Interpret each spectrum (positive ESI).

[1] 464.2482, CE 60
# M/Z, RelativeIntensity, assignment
57.0335, 6, C3H5O+
67.0542, 9, C5H7+
69.0334, 20, C4H5O+
73.0284, 6, C3H5O2+
79.0541, 64, C6H7+
81.0334, 17, C5H5O+
81.0697, 7, C6H9+
85.0282, 18, C4H5O2+
91.0541, 30, C7H7+
93.0698, 100, C7H9+
95.0490, 16, C6H7O+
97.0282, 17, C5H5O2+
105.0446, 20, 
105.0698, 10, C8H9+
107.0854, 26, C8H11+
121.1010, 48, C9H13+
127.0387, 5, C6H7O3+
135.1165, 8, C10H15+
149.0960, 44, C10H13O+
167.1066, 7, C10H15O2+
293.1384, 11, 
311.1483, 6, 
ID: Likely formula C21H34O10 ([M+NH4]+, ion C21H38NO10+). (p = 0.99). It comes off at 432 s.

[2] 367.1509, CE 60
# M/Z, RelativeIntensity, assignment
58.0601, 8, 
59.0493, 21, C3H7O+
134.1059, 9, 
367.1520, 100, C20H24NaO5+ precursor
ID: Likely formula C20H24O5 ([M+Na]+, ion C20H24NaO5+). Another ion of the same compound would help confirm this. (p = 0.92). It comes off at 439 s.

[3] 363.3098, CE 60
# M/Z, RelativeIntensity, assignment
55.0543, 14, C4H7+
67.0541, 35, C5H7+
69.0698, 35, C5H9+
79.0542, 35, C6H7+
81.0698, 100, C6H9+
83.0856, 10, C6H11+
85.0648, 13, C5H9O+
91.0540, 19, C7H7+
93.0697, 35, C7H9+
95.0854, 69, C7H11+
105.0448, 7, 
105.0698, 8, C8H9+
107.0854, 28, C8H11+
109.1011, 35, C8H13+
121.1011, 20, C9H13+
123.1167, 23, C9H15+
135.1170, 12, C10H15+
137.1326, 12, C10H17+
149.1323, 16, C11H17+
163.1480, 7, C12H19+
177.1640, 8, C13H21+
291.2686, 12, C20H35O+
ID: Likely formula C20H42O5 ([M+H]+, ion C20H43O5+). (p = 0.93). It comes off at 431 s.

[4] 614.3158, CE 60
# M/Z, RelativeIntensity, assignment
69.0697, 32, C5H9+
79.0541, 70, C6H7+
81.0334, 36, C5H5O+
81.0698, 79, C6H9+
83.0491, 32, C5H7O+
91.0541, 72, C7H7+
93.0698, 100, C7H9+
95.0490, 34, C6H7O+
95.0854, 34, C7H11+
97.0647, 42, C6H9O+
105.0698, 82, C8H9+
107.0854, 43, C8H11+
109.0283, 30, C6H5O2+
109.0647, 37, C7H9O+
119.0854, 46, C9H11+
121.0647, 61, C8H9O+
147.1167, 60, C11H15+
175.1116, 40, C12H15O+
193.1222, 39, C12H17O2+
217.1222, 95, C14H17O2+
235.1326, 81, C14H19O3+
253.1429, 31, C14H21O4+
ID: Likely formula C30H44O12 ([M+NH4]+, ion C30H48NO12+). (p = 0.96). It comes off at 430 s.

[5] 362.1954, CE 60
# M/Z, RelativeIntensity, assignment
55.0546, 2, 
66.0463, 3, 
67.0543, 3, 
79.0542, 7, C6H7+
81.0699, 7, C6H9+
91.0540, 10, C7H7+
93.0697, 3, 
94.0413, 18, C6H6O+•
95.0492, 4, 
95.0856, 5, C7H11+
103.0542, 18, C8H7+
105.0445, 3, 
105.0701, 7, C8H9+
122.0359, 25, C7H6O2+•
128.0616, 3, 
131.0491, 9, C9H7O+
133.0646, 13, C9H9O+
135.0806, 5, C9H11O+
137.0596, 100, C8H9O2+
138.0634, 2, 
151.0758, 4, 
163.0752, 28, C10H11O2+
ID: Ion formula C20H28NO5+; adduct and structure open. (p = 0.99). It comes off at 440 s.

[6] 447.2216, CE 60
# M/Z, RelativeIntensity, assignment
67.0541, 10, C5H7+
69.0333, 12, C4H5O+
77.0384, 7, C6H5+
79.0541, 67, C6H7+
81.0334, 14, C5H5O+
81.0698, 8, C6H9+
83.0490, 5, C5H7O+
85.0282, 11, C4H5O2+
91.0541, 34, C7H7+
93.0698, 100, C7H9+
95.0491, 21, C6H7O+
97.0283, 7, C5H5O2+
105.0446, 23, 
105.0698, 13, C8H9+
107.0854, 17, C8H11+
109.0284, 5, C6H5O2+
111.0439, 7, C6H7O2+
114.0912, 7, 
121.1010, 54, C9H13+
131.0855, 6, C10H11+
149.0960, 51, C10H13O+
167.1067, 5, C10H15O2+
ID: Likely formula C21H34O10 ([M+H]+, ion C21H35O10+). Likely class: Saccharolipids. (p = 0.82). It comes off at 432 s.

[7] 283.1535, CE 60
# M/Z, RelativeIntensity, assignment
56.9649, 13, 
67.0543, 8, C5H7+
69.0333, 16, C4H5O+
69.0698, 100, C5H9+
79.0543, 6, C6H7+
81.0698, 25, C6H9+
83.0492, 4, 
84.9594, 5, 
85.0283, 5, C4H5O2+
93.0697, 4, 
95.0852, 5, C7H11+
97.0282, 8, C5H5O2+
98.9752, 17, 
105.0699, 6, C8H9+
109.1012, 4, C8H13+
110.9754, 8, 
121.0284, 4, C7H5O2+
123.1168, 19, C9H15+
128.9857, 6, 
151.1116, 19, C10H15O+
170.9978, 4, 
189.0063, 4, 
ID: Ion formula C15H23O5+; adduct and structure open. (p = 0.99). It comes off at 431 s.

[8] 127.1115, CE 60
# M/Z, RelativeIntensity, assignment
53.0387, 15, C4H5+
55.0180, 6, C3H3O+
55.0544, 3, 
57.0336, 3, 
62.9291, 5, 
67.0541, 42, C5H7+
69.0334, 28, C4H5O+
69.0698, 63, C5H9+
71.0490, 19, C4H7O+
79.0542, 5, C6H7+
81.0334, 62, 
81.0698, 18, C6H9+
84.9594, 3, 
85.0648, 6, C5H9O+
97.0281, 8, 
99.0032, 2, 
99.0442, 5, 
109.0283, 66, 
109.1011, 100, C8H13+
112.9997, 2, 
113.0188, 10, 
127.1117, 3, C8H15O+ precursor
ID: Ion formula C8H15O+; adduct and structure open. (p = 1.00). It comes off at 438 s.

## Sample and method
Instrument: Thermo Q Exactive Orbitrap
Sample metadata: method: positive mode; run type: pooled QC; material: Plant; chromatography: Reversed phase; ACQUITY UPLC BEH C18 (100 x 2.1mm,1.7um)
Project: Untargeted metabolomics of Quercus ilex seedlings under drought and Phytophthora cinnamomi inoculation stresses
